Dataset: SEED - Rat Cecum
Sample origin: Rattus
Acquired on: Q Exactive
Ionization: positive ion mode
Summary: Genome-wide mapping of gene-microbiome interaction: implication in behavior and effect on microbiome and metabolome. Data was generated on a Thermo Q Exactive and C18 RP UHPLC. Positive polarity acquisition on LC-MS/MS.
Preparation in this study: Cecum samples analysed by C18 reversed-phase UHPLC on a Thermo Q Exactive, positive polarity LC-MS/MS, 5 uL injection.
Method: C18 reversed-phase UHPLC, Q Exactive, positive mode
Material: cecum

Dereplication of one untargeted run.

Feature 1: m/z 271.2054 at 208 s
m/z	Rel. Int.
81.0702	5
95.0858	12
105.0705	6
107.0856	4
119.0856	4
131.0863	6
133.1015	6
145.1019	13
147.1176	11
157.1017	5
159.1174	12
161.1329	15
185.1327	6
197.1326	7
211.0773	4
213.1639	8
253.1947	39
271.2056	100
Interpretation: Ion formula C19H27O+; adduct and structure open.
Fragment ions: m/z 81.0702 C6H9+; m/z 95.0858 C7H11+; m/z 105.0705 C8H9+; m/z 107.0856 C8H11+; m/z 119.0856 C9H11+; m/z 131.0863 C10H11+; m/z 133.1015 C10H13+; m/z 145.1019 C11H13+; m/z 147.1176 C11H15+; m/z 157.1017 C12H13+; m/z 159.1174 C12H15+; m/z 161.1329 C12H17+; m/z 185.1327 C14H17+; m/z 197.1326 C15H17+; m/z 213.1639 C16H21+; m/z 253.1947 C19H25+; m/z 271.2056 C19H27O+ precursor

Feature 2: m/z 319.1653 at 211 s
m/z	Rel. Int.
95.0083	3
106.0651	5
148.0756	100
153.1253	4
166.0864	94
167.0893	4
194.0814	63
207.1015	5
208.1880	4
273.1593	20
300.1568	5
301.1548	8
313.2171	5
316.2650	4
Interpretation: Likely formula C17H22N2O4 ([M+H]+, ion C17H23N2O4+).
Fragment ions: m/z 106.0651 C7H8N+; m/z 148.0756 C9H10NO+; m/z 166.0864 C9H12NO2+; m/z 194.0814 C10H12NO3+; m/z 207.1015 C12H15O3+; m/z 273.1593 C16H21N2O2+; m/z 301.1548 C17H21N2O3+

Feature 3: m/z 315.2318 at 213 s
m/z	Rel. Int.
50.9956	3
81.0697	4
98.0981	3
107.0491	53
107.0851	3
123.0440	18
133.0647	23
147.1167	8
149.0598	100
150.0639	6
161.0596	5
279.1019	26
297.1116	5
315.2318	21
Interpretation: Ion formula C21H31O2+; adduct and structure open.
Fragment ions: m/z 107.0491 C7H7O+; m/z 123.0440 C7H7O2+; m/z 133.0647 C9H9O+; m/z 147.1167 C11H15+; m/z 149.0598 C9H9O2+; m/z 161.0596 C10H9O2+; m/z 315.2318 C21H31O2+ precursor

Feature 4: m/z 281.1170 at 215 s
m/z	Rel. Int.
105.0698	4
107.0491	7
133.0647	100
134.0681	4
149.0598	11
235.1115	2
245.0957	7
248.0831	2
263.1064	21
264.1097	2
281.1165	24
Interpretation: Ion formula C18H17O3+; adduct and structure open.
Candidates for C18H18O4 [M+H-H2O]+, with the chance of each: Enterolactone, O=C1OCC(Cc2cccc(O)c2)C1Cc1cccc(O)c1: 0.30; none of these: 0.70
Fragment ions: m/z 107.0491 C7H7O+; m/z 133.0647 C9H9O+; m/z 149.0598 C9H9O2+; m/z 245.0957 C18H13O+; m/z 263.1064 C18H15O2+; m/z 281.1165 C18H17O3+ precursor

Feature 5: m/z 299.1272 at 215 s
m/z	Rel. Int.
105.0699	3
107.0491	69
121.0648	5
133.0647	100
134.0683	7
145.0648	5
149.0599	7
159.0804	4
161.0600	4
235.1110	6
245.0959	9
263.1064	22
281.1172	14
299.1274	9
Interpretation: C18H18O4, seen as [M+H]+. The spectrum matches Enterolactone, O=C1OCC(Cc2cccc(O)c2)C1Cc1cccc(O)c1 (MSI level 2).
Fragment ions: m/z 105.0699 C8H9+; m/z 107.0491 C7H7O+ (piece *Cc1cccc(O)c1); m/z 121.0648 C8H9O+; m/z 133.0647 C9H9O+; m/z 145.0648 C10H9O+; m/z 149.0599 C9H9O2+; m/z 159.0804 C11H11O+; m/z 161.0600 C10H9O2+; m/z 235.1110 C17H15O+; m/z 245.0959 C18H13O+; m/z 263.1064 C18H15O2+; m/z 281.1172 C18H17O3+; m/z 299.1274 C18H19O4+ precursor

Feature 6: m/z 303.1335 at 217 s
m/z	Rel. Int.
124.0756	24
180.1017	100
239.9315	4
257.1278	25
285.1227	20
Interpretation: Likely formula C16H18N2O4 ([M+H]+, ion C16H19N2O4+).
Fragment ions: m/z 124.0756 C7H10NO+; m/z 180.1017 C10H14NO2+; m/z 257.1278 C15H17N2O2+; m/z 285.1227 C16H17N2O3+

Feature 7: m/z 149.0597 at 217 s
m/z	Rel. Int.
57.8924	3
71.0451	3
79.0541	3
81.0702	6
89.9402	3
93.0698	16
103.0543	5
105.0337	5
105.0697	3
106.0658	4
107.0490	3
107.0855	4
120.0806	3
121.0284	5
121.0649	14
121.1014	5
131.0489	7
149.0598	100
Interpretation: The ion is best explained as C9H9O2+. May be an in-source fragment of 3.
Fragment ions: m/z 79.0541 C6H7+; m/z 93.0698 C7H9+; m/z 103.0543 C8H7+; m/z 105.0337 C7H5O+; m/z 105.0697 C8H9+; m/z 107.0490 C7H7O+; m/z 121.0284 C7H5O2+; m/z 121.0649 C8H9O+; m/z 131.0489 C9H7O+; m/z 149.0598 C9H9O2+ precursor

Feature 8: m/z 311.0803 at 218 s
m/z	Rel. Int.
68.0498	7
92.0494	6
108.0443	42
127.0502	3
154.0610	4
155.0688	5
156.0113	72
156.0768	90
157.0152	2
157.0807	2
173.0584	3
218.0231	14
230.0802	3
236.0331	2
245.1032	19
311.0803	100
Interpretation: Sulfadimethoxine, C12H14N4O4S, [M+H]+, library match (level 2). SMILES COc1cc(NS(=O)(=O)c2ccc(N)cc2)nc(OC)n1 Alternative with the same formula: Sulfadoxine (COc1ncnc(NS(=O)(=O)c2ccc(N)cc2)c1OC).
Fragment ions: m/z 92.0494 C6H6N+; m/z 108.0443 C6H6NO+; m/z 127.0502 C5H7N2O2+; m/z 154.0610 C6H8N3O2+; m/z 156.0113 C6H6NO2S+; m/z 156.0768 C6H10N3O2+; m/z 218.0231 C6H8N3O4S+; m/z 245.1032 C12H13N4O2+; m/z 311.0803 C12H15N4O4S+ precursor
